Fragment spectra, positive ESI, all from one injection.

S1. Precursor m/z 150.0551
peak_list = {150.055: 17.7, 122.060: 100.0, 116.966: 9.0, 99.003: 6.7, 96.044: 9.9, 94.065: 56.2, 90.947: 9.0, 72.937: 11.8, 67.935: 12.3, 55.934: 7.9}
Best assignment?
The ion is C8H8NO2+. Confidence 1.00. It comes off at 1.0 min.
Peaks:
94.065 = C6H8N+ (C2O2 lost)
96.044 = C5H6NO+ (C3H2O lost)
122.060 = C7H8NO+ (CO lost)
150.055 = C8H8NO2+ (precursor)

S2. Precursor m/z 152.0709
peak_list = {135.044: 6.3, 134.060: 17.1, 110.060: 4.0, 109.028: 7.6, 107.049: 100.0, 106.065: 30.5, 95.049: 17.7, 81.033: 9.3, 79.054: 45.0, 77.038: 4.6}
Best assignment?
The ion is C8H10NO2+. Class: Phenols. Confidence 1.00. It comes off at 0.8 min.
Candidates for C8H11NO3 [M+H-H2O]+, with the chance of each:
Norepinephrine, NCC(O)c1ccc(O)c(O)c1, p=0.35
2-(2-amino-1-hydroxyethyl)benzene-1,4-diol, NCC(O)c1cc(O)ccc1O, p=0.03
none of these, p=0.62
Peaks:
77.038 = C6H5+ (C2H5NO2 lost)
79.054 = C6H7+ (C2H3NO2 lost)
81.033 = C5H5O+ (C3H5NO lost)
95.049 = C6H7O+ (C2H3NO lost)
106.065 = C7H8N+ (CH2O2 lost)
107.049 = C7H7O+ (CH3NO lost)
109.028 = C6H5O2+ (C2H5N lost)
110.060 = C6H8NO+ (C2H2O lost)
134.060 = C8H8NO+ (H2O lost)
135.044 = C8H7O2+ (NH3 lost)

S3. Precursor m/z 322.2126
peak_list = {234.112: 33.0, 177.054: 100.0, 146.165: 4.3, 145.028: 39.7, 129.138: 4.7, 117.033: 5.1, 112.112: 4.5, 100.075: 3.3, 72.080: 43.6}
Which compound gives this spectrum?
Ion C17H28N3O3+, likely [M+H]+ of C17H27N3O3; structure open. Confidence 0.97. It comes off at 1.4 min.
Candidates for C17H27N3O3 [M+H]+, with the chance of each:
COc1cc(C=CC(=O)NCCCNCCCCN)ccc1O (in silico), p=0.18
COc1cc(C=CC(=O)NCCCCNCCCN)ccc1O, p=0.16
none of these, p=0.66
Peaks:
72.080 = C4H10N+
112.112 = C7H14N+
117.033 = C8H5O+
129.138 = C7H17N2+
145.028 = C9H5O2+
146.165 = C7H20N3+
177.054 = C10H9O3+
234.112 = C13H16NO3+ (C4H12N2 lost)

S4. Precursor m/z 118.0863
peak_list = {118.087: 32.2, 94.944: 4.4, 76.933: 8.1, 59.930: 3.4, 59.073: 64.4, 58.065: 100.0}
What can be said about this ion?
The ion is C5H12NO2+. Class: Carboxylic acids and derivatives. Confidence 1.00. It comes off at 1.4 min.
Peaks:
58.065 = C3H8N+ (C2H4O2 lost)
118.087 = C5H12NO2+ (precursor)

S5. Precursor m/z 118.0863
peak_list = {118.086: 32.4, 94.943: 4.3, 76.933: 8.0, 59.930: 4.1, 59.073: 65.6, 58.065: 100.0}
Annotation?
The ion is C5H12NO2+. Class: Carboxylic acids and derivatives. Confidence 1.00. It comes off at 1.8 min.
Peaks:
58.065 = C3H8N+ (C2H4O2 lost)
118.086 = C5H12NO2+ (precursor)

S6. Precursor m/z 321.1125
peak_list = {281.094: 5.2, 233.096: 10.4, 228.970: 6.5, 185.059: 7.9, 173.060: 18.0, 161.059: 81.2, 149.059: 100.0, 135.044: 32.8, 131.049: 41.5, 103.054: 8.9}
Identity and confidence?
The ion is C20H17O4+. Confidence 0.99. It comes off at 0.7 min.
Peaks:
103.054 = C8H7+
131.049 = C9H7O+
135.044 = C8H7O2+
149.059 = C9H9O2+
161.059 = C10H9O2+
173.060 = C11H9O2+
185.059 = C12H9O2+
233.096 = C17H13O+ (C3H4O3 lost)

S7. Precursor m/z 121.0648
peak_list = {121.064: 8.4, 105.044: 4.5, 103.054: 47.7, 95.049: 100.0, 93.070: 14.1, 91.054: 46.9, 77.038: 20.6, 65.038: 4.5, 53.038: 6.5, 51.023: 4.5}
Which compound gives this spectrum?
The ion is C8H9O+. Confidence 1.00. It comes off at 1.0 min.
Peaks:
51.023 = C4H3+ (C4H6O lost)
53.038 = C4H5+ (C4H4O lost)
65.038 = C5H5+ (C3H4O lost)
77.038 = C6H5+ (C2H4O lost)
91.054 = C7H7+ (CH2O lost)
93.070 = C7H9+ (CO lost)
95.049 = C6H7O+ (C2H2 lost)
103.054 = C8H7+ (H2O lost)
121.064 = C8H9O+ (precursor)

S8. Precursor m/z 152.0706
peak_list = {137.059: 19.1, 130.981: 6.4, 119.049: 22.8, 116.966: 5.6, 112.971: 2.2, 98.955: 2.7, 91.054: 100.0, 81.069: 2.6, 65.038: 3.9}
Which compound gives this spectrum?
The ion is C8H10NO2+. Confidence 0.99. It comes off at 1.0 min.
Peaks:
91.054 = C7H7+ (CH3NO2 lost)

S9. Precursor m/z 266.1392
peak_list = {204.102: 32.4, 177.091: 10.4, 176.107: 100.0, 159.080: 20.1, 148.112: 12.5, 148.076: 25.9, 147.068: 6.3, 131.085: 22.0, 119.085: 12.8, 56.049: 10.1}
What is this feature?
The ion is C14H20NO4+. Confidence 0.96. It comes off at 2.1 min.
Peaks:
56.049 = C3H6N+
119.085 = C9H11+
131.085 = C10H11+
148.076 = C9H10NO+
148.112 = C10H14N+
159.080 = C11H11O+
176.107 = C11H14NO+ (C3H6O3 lost)
177.091 = C11H13O2+ (C3H7NO2 lost)
204.102 = C12H14NO2+ (C2H6O2 lost)

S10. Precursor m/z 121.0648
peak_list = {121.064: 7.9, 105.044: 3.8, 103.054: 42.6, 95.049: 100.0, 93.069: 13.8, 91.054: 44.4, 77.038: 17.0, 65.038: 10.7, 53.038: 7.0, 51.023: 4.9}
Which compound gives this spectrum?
The ion is C8H9O+. Confidence 1.00. It comes off at 1.4 min.
Peaks:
51.023 = C4H3+ (C4H6O lost)
53.038 = C4H5+ (C4H4O lost)
65.038 = C5H5+ (C3H4O lost)
77.038 = C6H5+ (C2H4O lost)
91.054 = C7H7+ (CH2O lost)
93.069 = C7H9+ (CO lost)
95.049 = C6H7O+ (C2H2 lost)
103.054 = C8H7+ (H2O lost)
121.064 = C8H9O+ (precursor)

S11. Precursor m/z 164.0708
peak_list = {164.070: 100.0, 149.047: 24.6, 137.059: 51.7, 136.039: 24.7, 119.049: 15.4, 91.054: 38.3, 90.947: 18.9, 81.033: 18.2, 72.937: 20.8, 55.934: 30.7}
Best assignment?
The ion is C9H10NO2+. Confidence 0.99. It comes off at 1.2 min.
Peaks:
81.033 = C5H5O+ (C4H5NO lost)
91.054 = C7H7+ (C2H3NO2 lost)
119.049 = C8H7O+ (CH3NO lost)
136.039 = C7H6NO2+ (C2H4 lost)
137.059 = C8H9O2+ (HCN lost)
149.047 = C8H7NO2+•
164.070 = C9H10NO2+ (precursor)

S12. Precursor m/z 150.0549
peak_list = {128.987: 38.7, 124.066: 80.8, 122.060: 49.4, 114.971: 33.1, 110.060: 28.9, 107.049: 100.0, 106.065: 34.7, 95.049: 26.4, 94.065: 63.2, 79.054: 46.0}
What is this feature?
The ion is C8H8NO2+. Confidence 1.00. It comes off at 1.4 min.
Peaks:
79.054 = C6H7+ (C2HNO2 lost)
94.065 = C6H8N+ (C2O2 lost)
95.049 = C6H7O+ (C2HNO lost)
106.065 = C7H8N+ (CO2 lost)
107.049 = C7H7O+ (HNCO lost)
122.060 = C7H8NO+ (CO lost)

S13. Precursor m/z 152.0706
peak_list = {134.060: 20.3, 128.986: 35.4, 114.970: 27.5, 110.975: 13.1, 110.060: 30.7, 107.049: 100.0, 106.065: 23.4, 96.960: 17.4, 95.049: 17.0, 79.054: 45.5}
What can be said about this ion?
The ion is C8H10NO2+. Confidence 1.00. It comes off at 1.9 min.
Peaks:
79.054 = C6H7+ (C2H3NO2 lost)
95.049 = C6H7O+ (C2H3NO lost)
106.065 = C7H8N+ (CH2O2 lost)
107.049 = C7H7O+ (CH3NO lost)
110.060 = C6H8NO+ (C2H2O lost)
134.060 = C8H8NO+ (H2O lost)

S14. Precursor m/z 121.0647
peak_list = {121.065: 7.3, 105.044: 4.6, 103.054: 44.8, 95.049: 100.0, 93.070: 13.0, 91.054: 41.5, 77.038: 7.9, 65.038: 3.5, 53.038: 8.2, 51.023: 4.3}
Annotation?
The ion is C8H9O+. Confidence 1.00. It comes off at 1.1 min.
Peaks:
51.023 = C4H3+ (C4H6O lost)
53.038 = C4H5+ (C4H4O lost)
77.038 = C6H5+ (C2H4O lost)
91.054 = C7H7+ (CH2O lost)
93.070 = C7H9+ (CO lost)
95.049 = C6H7O+ (C2H2 lost)
103.054 = C8H7+ (H2O lost)
121.065 = C8H9O+ (precursor)

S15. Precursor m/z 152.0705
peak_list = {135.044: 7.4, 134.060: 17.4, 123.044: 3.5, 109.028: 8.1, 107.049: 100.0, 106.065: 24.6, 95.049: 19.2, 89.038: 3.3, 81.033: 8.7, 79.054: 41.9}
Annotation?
The ion is C8H10NO2+. Class: Phenols. Confidence 1.00. It comes off at 2.1 min.
Candidates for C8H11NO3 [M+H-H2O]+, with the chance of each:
Norepinephrine, NCC(O)c1ccc(O)c(O)c1, p=0.38
2-(2-amino-1-hydroxyethyl)benzene-1,4-diol, NCC(O)c1cc(O)ccc1O, p=0.03
none of these, p=0.59
Peaks:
79.054 = C6H7+ (C2H3NO2 lost)
81.033 = C5H5O+ (C3H5NO lost)
95.049 = C6H7O+ (C2H3NO lost)
106.065 = C7H8N+ (CH2O2 lost)
107.049 = C7H7O+ (CH3NO lost)
109.028 = C6H5O2+ (C2H5N lost)
134.060 = C8H8NO+ (H2O lost)
135.044 = C8H7O2+ (NH3 lost)

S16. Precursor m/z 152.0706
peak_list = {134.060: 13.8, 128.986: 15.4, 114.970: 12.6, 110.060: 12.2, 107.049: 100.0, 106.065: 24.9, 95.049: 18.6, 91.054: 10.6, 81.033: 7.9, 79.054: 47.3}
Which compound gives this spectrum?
The ion is C8H10NO2+. Class: Phenols. Confidence 1.00. It comes off at 1.2 min.
Peaks:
79.054 = C6H7+ (C2H3NO2 lost)
81.033 = C5H5O+ (C3H5NO lost)
91.054 = C7H7+ (CH3NO2 lost)
95.049 = C6H7O+ (C2H3NO lost)
106.065 = C7H8N+ (CH2O2 lost)
107.049 = C7H7O+ (CH3NO lost)
110.060 = C6H8NO+ (C2H2O lost)
134.060 = C8H8NO+ (H2O lost)

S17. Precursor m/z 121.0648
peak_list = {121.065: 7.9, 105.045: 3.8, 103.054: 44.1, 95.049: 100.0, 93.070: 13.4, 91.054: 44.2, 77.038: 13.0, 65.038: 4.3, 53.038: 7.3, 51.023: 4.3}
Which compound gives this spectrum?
The ion is C8H9O+. Confidence 1.00. It comes off at 1.1 min.
Peaks:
51.023 = C4H3+ (C4H6O lost)
53.038 = C4H5+ (C4H4O lost)
65.038 = C5H5+ (C3H4O lost)
77.038 = C6H5+ (C2H4O lost)
91.054 = C7H7+ (CH2O lost)
93.070 = C7H9+ (CO lost)
95.049 = C6H7O+ (C2H2 lost)
103.054 = C8H7+ (H2O lost)
121.065 = C8H9O+ (precursor)

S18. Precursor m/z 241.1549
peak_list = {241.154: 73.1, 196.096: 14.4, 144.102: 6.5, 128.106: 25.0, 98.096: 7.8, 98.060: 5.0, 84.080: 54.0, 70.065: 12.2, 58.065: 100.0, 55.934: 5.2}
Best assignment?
The ion is C12H21N2O3+. Class: Carboxylic acids and derivatives. Confidence 1.00. It comes off at 1.2 min.
Candidates, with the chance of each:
N,N-dimethyl-prolyl-proline, C[N+]1(C)CCCC1C(=O)N1CCCC1C(=O)O as [M]+, p=0.30
CN(C)CCC=CC(=O)N1CCCC1C(=O)O as [M+H]+ (in silico), p=0.03
none of these, p=0.67
Peaks:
58.065 = C3H8N+
70.065 = C4H8N+
84.080 = C5H10N+
98.060 = C5H8NO+
98.096 = C6H12N+
128.106 = C7H14NO+
144.102 = C7H14NO2+ (C5H7NO lost)
196.096 = C10H14NO3+ (C2H7N lost)
241.154 = C12H21N2O3+ (precursor)

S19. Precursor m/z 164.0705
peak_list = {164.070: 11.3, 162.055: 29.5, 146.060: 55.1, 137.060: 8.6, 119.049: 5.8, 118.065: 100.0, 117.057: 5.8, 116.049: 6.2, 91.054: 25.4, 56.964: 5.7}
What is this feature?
The ion is C9H10NO2+. Confidence 1.00. It comes off at 0.9 min.
Peaks:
91.054 = C7H7+ (C2H3NO2 lost)
116.049 = C8H6N+ (CH4O2 lost)
118.065 = C8H8N+ (CH2O2 lost)
119.049 = C8H7O+ (CH3NO lost)
137.060 = C8H9O2+ (HCN lost)
146.060 = C9H8NO+ (H2O lost)
164.070 = C9H10NO2+ (precursor)

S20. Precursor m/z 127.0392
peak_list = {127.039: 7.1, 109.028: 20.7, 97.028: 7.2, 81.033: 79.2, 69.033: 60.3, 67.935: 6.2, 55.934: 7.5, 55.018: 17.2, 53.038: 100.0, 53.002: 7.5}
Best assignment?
The ion is C6H7O3+. Class: Pyrans. Confidence 1.00. It comes off at 0.8 min.
Peaks:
53.002 = C3HO+ (C3H6O2 lost)
53.038 = C4H5+ (C2H2O3 lost)
55.018 = C3H3O+ (C3H4O2 lost)
69.033 = C4H5O+ (C2H2O2 lost)
81.033 = C5H5O+ (CH2O2 lost)
97.028 = C5H5O2+ (CH2O lost)
109.028 = C6H5O2+ (H2O lost)
127.039 = C6H7O3+ (precursor)

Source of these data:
Species: Piper fimbriulatum
Study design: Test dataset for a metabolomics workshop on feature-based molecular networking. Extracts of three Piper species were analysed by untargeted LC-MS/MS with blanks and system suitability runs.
Method: Orbitrap ID-X, LC-MS/MS
Data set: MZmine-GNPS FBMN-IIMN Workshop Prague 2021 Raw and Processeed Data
Tags: Workshop, Test-Data, Non-targeted LC-MS/MS, Pepper
